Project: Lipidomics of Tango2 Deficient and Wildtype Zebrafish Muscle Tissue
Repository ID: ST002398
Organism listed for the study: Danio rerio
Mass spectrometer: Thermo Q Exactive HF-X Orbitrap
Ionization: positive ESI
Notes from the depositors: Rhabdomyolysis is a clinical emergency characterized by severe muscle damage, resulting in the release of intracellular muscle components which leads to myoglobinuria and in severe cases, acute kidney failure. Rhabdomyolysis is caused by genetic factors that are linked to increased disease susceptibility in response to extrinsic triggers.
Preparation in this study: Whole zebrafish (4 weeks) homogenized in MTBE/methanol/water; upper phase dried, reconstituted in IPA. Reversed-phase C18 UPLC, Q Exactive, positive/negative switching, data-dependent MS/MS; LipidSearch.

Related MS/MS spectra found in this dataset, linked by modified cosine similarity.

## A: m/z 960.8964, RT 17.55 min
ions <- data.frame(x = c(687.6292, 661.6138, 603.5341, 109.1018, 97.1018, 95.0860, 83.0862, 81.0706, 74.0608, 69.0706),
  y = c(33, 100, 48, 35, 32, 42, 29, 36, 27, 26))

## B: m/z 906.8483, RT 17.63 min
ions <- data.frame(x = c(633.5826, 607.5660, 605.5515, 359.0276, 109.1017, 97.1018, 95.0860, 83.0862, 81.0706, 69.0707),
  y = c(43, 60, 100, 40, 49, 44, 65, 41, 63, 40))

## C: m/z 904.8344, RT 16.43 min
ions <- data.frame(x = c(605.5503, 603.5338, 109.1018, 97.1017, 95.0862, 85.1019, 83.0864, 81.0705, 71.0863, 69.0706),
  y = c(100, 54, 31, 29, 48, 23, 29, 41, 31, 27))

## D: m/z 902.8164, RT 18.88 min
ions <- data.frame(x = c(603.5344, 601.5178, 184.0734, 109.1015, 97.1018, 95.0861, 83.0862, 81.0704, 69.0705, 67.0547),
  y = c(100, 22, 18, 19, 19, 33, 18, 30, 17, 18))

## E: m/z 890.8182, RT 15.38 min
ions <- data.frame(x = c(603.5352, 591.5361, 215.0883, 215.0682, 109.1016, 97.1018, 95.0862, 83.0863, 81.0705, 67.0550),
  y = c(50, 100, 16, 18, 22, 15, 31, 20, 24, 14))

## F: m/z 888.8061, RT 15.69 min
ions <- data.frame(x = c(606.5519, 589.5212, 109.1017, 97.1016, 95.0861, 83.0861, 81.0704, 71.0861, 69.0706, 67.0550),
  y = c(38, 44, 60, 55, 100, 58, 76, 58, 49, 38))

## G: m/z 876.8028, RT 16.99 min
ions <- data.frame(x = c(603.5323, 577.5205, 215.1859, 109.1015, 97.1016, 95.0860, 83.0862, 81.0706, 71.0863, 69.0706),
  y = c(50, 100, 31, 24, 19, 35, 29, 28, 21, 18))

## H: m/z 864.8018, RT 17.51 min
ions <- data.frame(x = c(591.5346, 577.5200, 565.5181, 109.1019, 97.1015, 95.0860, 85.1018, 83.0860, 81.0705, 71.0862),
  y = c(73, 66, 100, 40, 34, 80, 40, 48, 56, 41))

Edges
A vs C: delta m/z 56.0621, +C4H8
C vs G: delta m/z 28.0316, +C2H4
C vs H: delta m/z 40.0325, +C3H4
C vs E: delta m/z 14.0161, +CH2
C vs F: delta m/z 16.0283, +CH4
C vs D: delta m/z 2.0179, +H2
B vs C: delta m/z 2.0140, +H2

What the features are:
C: Lipid: TG 54:2 (C57H106O6, [M+NH4]+).
A: Ion formula C61H118NO6+; adduct and structure open. Class: Glycerolipids.
G: Likely formula C55H102O6 ([M+NH4]+, ion C55H106NO6+). Class: Glycerolipids.
H: Level 3: TG 51:1 | C54H102O6 | [M+NH4]+.
E: Lipid: TG 53:2 (C56H104O6, [M+NH4]+).
F: Likely formula C56H102O6 ([M+NH4]+, ion C56H106NO6+). Class: Glycerolipids. Confidence 0.96.
D: triacylglycerol; TG 54:3; C57H104O6; [M+NH4]+. Only the total of carbons and double bonds is known.
B: Ion formula C57H112NO6+; adduct and structure open. Class: Glycerolipids.
